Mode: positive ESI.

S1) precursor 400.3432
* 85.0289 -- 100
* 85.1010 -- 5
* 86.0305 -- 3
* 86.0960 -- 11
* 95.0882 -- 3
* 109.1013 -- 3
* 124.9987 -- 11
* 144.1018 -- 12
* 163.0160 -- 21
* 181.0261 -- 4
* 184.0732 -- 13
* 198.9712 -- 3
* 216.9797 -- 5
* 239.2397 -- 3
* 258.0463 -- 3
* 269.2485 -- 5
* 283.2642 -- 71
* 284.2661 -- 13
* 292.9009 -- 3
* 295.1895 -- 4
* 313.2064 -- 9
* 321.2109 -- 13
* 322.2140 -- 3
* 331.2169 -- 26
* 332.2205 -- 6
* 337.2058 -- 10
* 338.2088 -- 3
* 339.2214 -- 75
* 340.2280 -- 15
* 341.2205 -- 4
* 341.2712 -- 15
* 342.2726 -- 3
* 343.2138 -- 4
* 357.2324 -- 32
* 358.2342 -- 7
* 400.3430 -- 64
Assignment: Assigned ions: 341.2712 C20H37O4+, 283.2642 C18H35O2+, 85.0289 C4H5O2+. Level 3: CAR 16:0 | C23H45NO4 | [M+H]+. Retention time: 7.0 min.

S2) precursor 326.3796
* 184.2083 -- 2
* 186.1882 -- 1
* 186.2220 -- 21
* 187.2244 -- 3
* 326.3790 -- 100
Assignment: Didecyl-dimethylammonium, CCCCCCCCCC[N+](C)(C)CCCCCCCCCC or a close isomer (C22H48N, [M]+). Likely class: Organonitrogen compounds. Retention time: 7.5 min.
Structure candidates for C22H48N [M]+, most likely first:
Didecyl-dimethylammonium, CCCCCCCCCC[N+](C)(C)CCCCCCCCCC (0.96)
none of these (0.04)

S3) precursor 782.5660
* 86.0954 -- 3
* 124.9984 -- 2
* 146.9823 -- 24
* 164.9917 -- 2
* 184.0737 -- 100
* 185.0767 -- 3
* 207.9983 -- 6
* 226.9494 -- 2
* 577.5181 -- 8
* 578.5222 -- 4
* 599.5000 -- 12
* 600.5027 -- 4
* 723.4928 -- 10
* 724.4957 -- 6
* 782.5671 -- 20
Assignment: Assigned ions: 723.4928 C39H73NaO8P+, 146.9823 C2H5NaO4P+. Ion formula C42H82NNaO8P+; adduct and structure open. Likely class: Glycerophospholipids. Retention time: 12.1 min.

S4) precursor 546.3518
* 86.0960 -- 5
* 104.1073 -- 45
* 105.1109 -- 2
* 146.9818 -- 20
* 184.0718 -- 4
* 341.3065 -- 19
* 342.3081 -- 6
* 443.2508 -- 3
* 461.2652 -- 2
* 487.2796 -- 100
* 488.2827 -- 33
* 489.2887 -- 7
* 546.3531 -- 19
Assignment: Peaks explained: 487.2796 C23H45NaO7P+, 341.3065 C21H41O3+, 146.9818 C2H5NaO4P+, 104.1073 C5H14NO+. C26H54NO7P, seen as [M+Na]+: LPC 18:0. (lysophosphatidylcholine). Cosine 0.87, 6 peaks. Retention time: 7.1 min.

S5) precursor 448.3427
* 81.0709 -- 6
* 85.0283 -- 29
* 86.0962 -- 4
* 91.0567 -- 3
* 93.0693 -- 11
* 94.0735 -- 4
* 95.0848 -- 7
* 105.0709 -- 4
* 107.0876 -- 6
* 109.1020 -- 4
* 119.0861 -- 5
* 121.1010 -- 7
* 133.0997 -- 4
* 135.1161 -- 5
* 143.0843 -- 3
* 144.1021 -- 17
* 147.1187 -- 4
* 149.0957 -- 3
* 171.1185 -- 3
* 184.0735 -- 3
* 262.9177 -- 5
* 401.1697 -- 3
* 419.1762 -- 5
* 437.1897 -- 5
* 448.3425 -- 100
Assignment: Peaks explained: 144.1021 C7H14NO2+, 93.0693 C7H9+, 85.0283 C4H5O2+. Ion formula C27H46NO4+; adduct and structure open. Likely class: Fatty Acyls. Retention time: 6.6 min.

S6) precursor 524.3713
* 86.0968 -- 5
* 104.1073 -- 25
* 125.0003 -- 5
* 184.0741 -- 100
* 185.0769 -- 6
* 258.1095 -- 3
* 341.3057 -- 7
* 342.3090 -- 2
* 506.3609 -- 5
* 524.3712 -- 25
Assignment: LPC 18:0, C26H54NO7P, [M+H]+; lysophosphatidylcholine by its class-specific fragments. Retention time: 7.1 min.

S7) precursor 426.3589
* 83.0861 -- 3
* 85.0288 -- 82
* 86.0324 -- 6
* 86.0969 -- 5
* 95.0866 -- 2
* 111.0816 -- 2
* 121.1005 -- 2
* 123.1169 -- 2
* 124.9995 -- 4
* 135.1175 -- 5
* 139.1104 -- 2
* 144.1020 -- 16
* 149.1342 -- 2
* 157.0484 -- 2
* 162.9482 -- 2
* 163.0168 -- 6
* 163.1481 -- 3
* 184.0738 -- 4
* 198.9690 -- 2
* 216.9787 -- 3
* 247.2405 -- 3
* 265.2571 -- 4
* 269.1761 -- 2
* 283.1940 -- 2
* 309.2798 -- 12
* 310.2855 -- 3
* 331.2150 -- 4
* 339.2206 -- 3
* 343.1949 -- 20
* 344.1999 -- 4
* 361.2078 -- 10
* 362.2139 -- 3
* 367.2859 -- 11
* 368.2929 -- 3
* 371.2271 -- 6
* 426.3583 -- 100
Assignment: Fragment formulas: 144.1020 C7H14NO2+, 85.0288 C4H5O2+. Lipid: CAR 18:1 (C25H47NO4, [M+H]+). Retention time: 7.0 min.

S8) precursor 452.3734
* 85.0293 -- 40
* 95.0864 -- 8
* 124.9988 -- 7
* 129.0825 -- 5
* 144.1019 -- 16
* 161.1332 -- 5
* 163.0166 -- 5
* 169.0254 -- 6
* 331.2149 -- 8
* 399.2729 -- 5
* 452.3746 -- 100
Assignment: Fragments: 144.1019 C7H14NO2+, 95.0864 C7H11+, 85.0293 C4H5O2+. Ion formula C27H50NO4+; adduct and structure open. Likely class: Fatty Acyls. Retention time: 7.2 min.

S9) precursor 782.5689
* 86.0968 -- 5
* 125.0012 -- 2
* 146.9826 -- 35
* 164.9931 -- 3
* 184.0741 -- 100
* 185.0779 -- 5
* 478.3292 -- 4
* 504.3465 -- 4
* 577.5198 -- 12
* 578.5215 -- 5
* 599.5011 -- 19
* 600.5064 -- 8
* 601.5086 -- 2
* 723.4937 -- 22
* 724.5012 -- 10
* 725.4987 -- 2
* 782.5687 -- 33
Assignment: Assigned ions: 723.4937 C39H73NaO8P+, 146.9826 C2H5NaO4P+. Ion formula C42H82NNaO8P+; adduct and structure open. Likely class: Glycerophospholipids. Retention time: 7.8 min.

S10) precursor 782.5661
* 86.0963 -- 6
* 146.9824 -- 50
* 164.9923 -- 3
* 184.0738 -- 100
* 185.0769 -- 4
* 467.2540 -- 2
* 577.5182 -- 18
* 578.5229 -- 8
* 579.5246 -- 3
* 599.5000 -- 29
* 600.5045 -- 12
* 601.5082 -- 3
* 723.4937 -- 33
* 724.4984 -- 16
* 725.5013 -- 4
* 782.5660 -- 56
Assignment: Fragments: 723.4937 C39H73NaO8P+, 146.9824 C2H5NaO4P+. C42H82NO8P, [M+Na]+: PC 34:1 or an isomer (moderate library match). (phosphatidylcholine). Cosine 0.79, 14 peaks. Retention time: 8.0 min.

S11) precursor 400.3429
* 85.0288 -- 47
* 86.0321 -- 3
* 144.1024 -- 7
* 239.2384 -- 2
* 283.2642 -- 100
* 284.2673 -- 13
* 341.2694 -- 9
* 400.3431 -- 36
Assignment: Main product ions: 341.2694 C20H37O4+, 283.2642 C18H35O2+, 144.1024 C7H14NO2+, 85.0288 C4H5O2+. Fragments are those of a acylcarnitine. Mass fits CAR 16:0, C23H45NO4, as [M+H]+. Retention time: 6.9 min.

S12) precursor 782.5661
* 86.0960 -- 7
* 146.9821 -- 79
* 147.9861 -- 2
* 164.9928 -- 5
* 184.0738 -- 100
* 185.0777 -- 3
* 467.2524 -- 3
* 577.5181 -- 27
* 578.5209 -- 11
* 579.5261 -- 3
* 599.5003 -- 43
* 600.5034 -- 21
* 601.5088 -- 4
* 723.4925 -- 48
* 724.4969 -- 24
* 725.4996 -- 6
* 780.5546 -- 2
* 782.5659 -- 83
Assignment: Assigned ions: 724.4969 C38H72NNaO8P+, 723.4925 C39H73NaO8P+, 146.9821 C2H5NaO4P+. Ion formula C42H82NNaO8P+; adduct and structure open. Likely class: Glycerophospholipids. Retention time: 8.1 min.

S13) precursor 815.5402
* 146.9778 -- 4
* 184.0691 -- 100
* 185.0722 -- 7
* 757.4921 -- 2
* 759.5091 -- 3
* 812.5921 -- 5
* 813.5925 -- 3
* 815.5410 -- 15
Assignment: Not annotated. Retention time: 9.8 min.

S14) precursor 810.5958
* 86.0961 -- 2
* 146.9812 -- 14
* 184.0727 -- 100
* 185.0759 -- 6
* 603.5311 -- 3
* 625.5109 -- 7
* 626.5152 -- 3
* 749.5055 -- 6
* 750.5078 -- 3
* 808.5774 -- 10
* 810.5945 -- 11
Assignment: Likely formula C46H84NO8P ([M+H]+, ion C46H85NO8P+). Likely class: Glycerophospholipids. Retention time: 8.5 min.

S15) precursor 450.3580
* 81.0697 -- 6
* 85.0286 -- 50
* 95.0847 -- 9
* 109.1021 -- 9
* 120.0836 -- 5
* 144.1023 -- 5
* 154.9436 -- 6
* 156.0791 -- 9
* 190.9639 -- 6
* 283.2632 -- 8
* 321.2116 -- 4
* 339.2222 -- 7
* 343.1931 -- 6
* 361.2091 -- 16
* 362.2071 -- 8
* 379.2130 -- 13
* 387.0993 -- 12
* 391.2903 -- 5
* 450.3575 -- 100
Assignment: Fragments: 283.2632 C18H35O2+, 109.1021 C8H13+, 95.0847 C7H11+, 85.0286 C4H5O2+. Ion formula C27H48NO4+; adduct and structure open. Retention time: 6.9 min.

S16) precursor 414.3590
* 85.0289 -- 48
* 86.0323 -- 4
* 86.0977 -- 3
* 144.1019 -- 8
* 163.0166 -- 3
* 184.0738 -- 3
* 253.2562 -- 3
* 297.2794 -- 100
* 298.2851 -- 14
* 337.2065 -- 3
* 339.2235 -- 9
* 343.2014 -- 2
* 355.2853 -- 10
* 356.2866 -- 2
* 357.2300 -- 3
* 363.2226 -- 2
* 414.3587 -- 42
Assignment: Main product ions: 355.2853 C21H39O4+, 297.2794 C19H37O2+, 144.1019 C7H14NO2+, 85.0289 C4H5O2+. acylcarnitine; CAR 17:0; C24H47NO4; [M+H]+. The spectrum gives chain length, not branching or attachment site. Retention time: 7.2 min.

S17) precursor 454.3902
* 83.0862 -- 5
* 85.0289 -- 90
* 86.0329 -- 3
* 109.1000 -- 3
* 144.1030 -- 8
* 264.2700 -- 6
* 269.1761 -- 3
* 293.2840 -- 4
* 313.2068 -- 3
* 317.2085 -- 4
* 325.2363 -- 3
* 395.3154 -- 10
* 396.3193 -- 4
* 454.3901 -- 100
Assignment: [M+H]+ of CAR 20:1, C27H51NO4 (rule-based lipid annotation). Double-bond position and branching are not determined. Retention time: 7.7 min.

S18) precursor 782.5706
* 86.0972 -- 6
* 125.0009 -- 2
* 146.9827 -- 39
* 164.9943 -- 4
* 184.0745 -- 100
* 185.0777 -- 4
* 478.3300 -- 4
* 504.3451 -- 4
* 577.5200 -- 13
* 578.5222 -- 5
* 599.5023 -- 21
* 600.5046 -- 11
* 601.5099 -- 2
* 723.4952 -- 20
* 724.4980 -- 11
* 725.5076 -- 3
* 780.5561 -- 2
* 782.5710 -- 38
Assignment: Peaks explained: 723.4952 C39H73NaO8P+, 146.9827 C2H5NaO4P+, 86.0972 C5H12N+. Ion formula C42H82NNaO8P+; adduct and structure open. Likely class: Glycerophospholipids. Retention time: 7.8 min.

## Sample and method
Organism: Mus musculus
Mass spectrometer: impact
Study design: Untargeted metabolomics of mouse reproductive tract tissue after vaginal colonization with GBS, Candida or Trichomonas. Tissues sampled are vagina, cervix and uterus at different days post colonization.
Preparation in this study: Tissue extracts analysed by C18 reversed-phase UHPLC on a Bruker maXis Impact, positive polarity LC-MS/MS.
This injection: material: cervix; treatment: GBS colonization; method: C18 RP-UHPLC positive maXis Impact
